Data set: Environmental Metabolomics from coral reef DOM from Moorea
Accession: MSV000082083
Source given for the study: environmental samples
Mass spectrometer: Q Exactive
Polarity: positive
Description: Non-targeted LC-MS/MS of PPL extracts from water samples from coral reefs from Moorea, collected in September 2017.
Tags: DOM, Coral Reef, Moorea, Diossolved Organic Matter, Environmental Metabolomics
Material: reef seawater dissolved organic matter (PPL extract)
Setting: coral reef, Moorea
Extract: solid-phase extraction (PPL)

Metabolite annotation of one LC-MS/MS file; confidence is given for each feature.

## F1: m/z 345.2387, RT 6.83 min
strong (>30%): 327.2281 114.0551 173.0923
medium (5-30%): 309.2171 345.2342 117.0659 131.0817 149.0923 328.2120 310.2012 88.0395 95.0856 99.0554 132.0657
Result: C17H33N2O5+; most likely C17H32N2O5 as [M+H]+. No structure assigned.
Assigned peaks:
- 88.0395 = C3H6NO2+
- 95.0856 = C7H11+
- 99.0554 = C4H7N2O+
- 114.0551 = C5H8NO2+
- 117.0659 = C4H9N2O2+
- 131.0817 = C5H11N2O2+
- 132.0657 = C5H10NO3+
- 149.0923 = C5H13N2O3+
- 173.0923 = C7H13N2O3+
- 309.2171 = C17H29N2O3+ (2 H2O lost)
- 310.2012 = C17H28NO4+ (H2O + NH3 lost)
- 327.2281 = C17H31N2O4+ (H2O lost)
- 328.2120 = C17H30NO5+ (NH3 lost)

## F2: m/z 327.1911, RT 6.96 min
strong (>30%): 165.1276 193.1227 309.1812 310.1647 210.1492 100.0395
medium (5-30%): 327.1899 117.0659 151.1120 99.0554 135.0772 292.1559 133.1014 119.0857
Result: Ion C16H27N2O5+; neutral C16H26N2O5, RDBE 5; structure open.
Assigned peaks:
- 99.0554 = C4H7N2O+
- 100.0395 = C4H6NO2+
- 117.0659 = C4H9N2O2+
- 119.0857 = C9H11+
- 133.1014 = C10H13+
- 135.0772 = C4H11N2O3+
- 151.1120 = C10H15O+
- 165.1276 = C11H17O+
- 193.1227 = C12H17O2+
- 210.1492 = C12H20NO2+
- 309.1812 = C16H25N2O4+ (H2O lost)
- 310.1647 = C16H24NO5+ (NH3 lost)
- 327.1899 = C16H27N2O5+ (precursor)

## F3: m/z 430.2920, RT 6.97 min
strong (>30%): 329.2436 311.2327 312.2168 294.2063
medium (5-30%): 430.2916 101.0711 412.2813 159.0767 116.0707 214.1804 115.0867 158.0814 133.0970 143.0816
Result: C21H40N3O6+; most likely C21H39N3O6 as [M+H]+. No structure assigned.
Assigned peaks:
- 101.0711 = C4H9N2O+
- 115.0867 = C5H11N2O+
- 116.0707 = C5H10NO2+
- 133.0970 = C5H13N2O2+
- 143.0816 = C6H11N2O2+
- 158.0814 = C7H12NO3+
- 159.0767 = C6H11N2O3+
- 214.1804 = C12H24NO2+
- 294.2063 = C17H28NO3+
- 311.2327 = C17H31N2O3+
- 312.2168 = C17H30NO4+
- 329.2436 = C17H33N2O4+
- 412.2813 = C21H38N3O5+ (H2O lost)
- 430.2916 = C21H40N3O6+ (precursor)

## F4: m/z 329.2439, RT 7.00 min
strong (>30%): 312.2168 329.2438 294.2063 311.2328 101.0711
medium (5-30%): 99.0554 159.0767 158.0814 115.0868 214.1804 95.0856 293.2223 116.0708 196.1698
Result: Ion formula C17H33N2O4+; adduct and structure open. Class: Carboxylic acids and derivatives. Possibly an in-source product of F3.
Assigned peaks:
- 95.0856 = C7H11+
- 99.0554 = C4H7N2O+
- 101.0711 = C4H9N2O+
- 115.0868 = C5H11N2O+
- 116.0708 = C5H10NO2+
- 158.0814 = C7H12NO3+
- 159.0767 = C6H11N2O3+
- 196.1698 = C12H22NO+
- 214.1804 = C12H24NO2+
- 293.2223 = C17H29N2O2+ (2 H2O lost)
- 294.2063 = C17H28NO3+ (H2O + NH3 lost)
- 311.2328 = C17H31N2O3+ (H2O lost)
- 312.2168 = C17H30NO4+ (NH3 lost)
- 329.2438 = C17H33N2O4+ (precursor)

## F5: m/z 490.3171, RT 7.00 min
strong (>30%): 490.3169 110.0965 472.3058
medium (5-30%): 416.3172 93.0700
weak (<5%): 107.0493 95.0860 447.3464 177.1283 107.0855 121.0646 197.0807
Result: Ion formula C28H44NO6+; adduct and structure open.
Assigned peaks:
- 93.0700 = C7H9+
- 107.0493 = C7H7O+
- 110.0965 = C7H12N+
- 416.3172 = C26H42NO3+ (C2H2O3 lost)
- 472.3058 = C28H42NO5+ (H2O lost)
- 490.3169 = C28H44NO6+ (precursor)

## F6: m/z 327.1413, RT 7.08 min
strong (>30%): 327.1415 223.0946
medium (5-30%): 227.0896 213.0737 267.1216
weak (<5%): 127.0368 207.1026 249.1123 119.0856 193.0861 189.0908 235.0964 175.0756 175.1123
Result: C14H24NaO7+; most likely C14H24O7 as [M+Na]+. No structure assigned.
Assigned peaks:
- 119.0856 = C9H11+
- 127.0368 = C4H8NaO3+
- 175.0756 = C11H11O2+
- 175.1123 = C12H15O+
- 189.0908 = C12H13O2+
- 193.0861 = C11H13O3+
- 207.1026 = C12H15O3+
- 213.0737 = C8H14NaO5+
- 223.0946 = C10H16NaO4+
- 227.0896 = C9H16NaO5+
- 235.0964 = C13H15O4+ (CH9NaO3 lost)
- 249.1123 = C14H17O4+ (H7NaO3 lost)
- 267.1216 = C12H20NaO5+ (C2H4O2 lost)
- 327.1415 = C14H24NaO7+ (precursor)

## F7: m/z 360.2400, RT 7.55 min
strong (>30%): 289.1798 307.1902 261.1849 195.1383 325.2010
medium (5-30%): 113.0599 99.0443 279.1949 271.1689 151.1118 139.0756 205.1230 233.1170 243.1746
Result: C18H34NO6+; most likely C18H30O6 as [M+NH4]+. No structure assigned.
Assigned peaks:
- 99.0443 = C5H7O2+
- 113.0599 = C6H9O2+
- 139.0756 = C8H11O2+
- 151.1118 = C10H15O+
- 195.1383 = C12H19O2+
- 243.1746 = C17H23O+
- 261.1849 = C17H25O2+ (CH9NO4 lost)
- 271.1689 = C18H23O2+ (H11NO4 lost)
- 279.1949 = C17H27O3+ (CH7NO3 lost)
- 289.1798 = C18H25O3+ (H9NO3 lost)
- 307.1902 = C18H27O4+ (2 H2O + NH3 lost)
- 325.2010 = C18H29O5+ (H2O + NH3 lost)

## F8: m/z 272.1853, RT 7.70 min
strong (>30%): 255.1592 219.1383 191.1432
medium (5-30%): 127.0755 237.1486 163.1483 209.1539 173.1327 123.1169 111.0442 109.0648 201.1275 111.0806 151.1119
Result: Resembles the [M+NH4]+ spectrum of Isolactarorufin (CC1(C)CC2C(C1)C(C)(O)C13CC1(COC3=O)C2O, m/z 284.1856); the precursor differs by -C. So [M+NH4]+ of C14H22O4. The link is tentative.
Assigned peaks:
- 109.0648 = C7H9O+
- 163.1483 = C12H19+
- 173.1327 = C13H17+ (CH9NO4 lost)
- 191.1432 = C13H19O+ (CH7NO3 lost)
- 201.1275 = C14H17O+ (H9NO3 lost)
- 209.1539 = C13H21O2+ (CH5NO2 lost)
- 219.1383 = C14H19O2+ (2 H2O + NH3 lost)
- 237.1486 = C14H21O3+ (H2O + NH3 lost)
- 255.1592 = C14H23O4+ (NH3 lost)
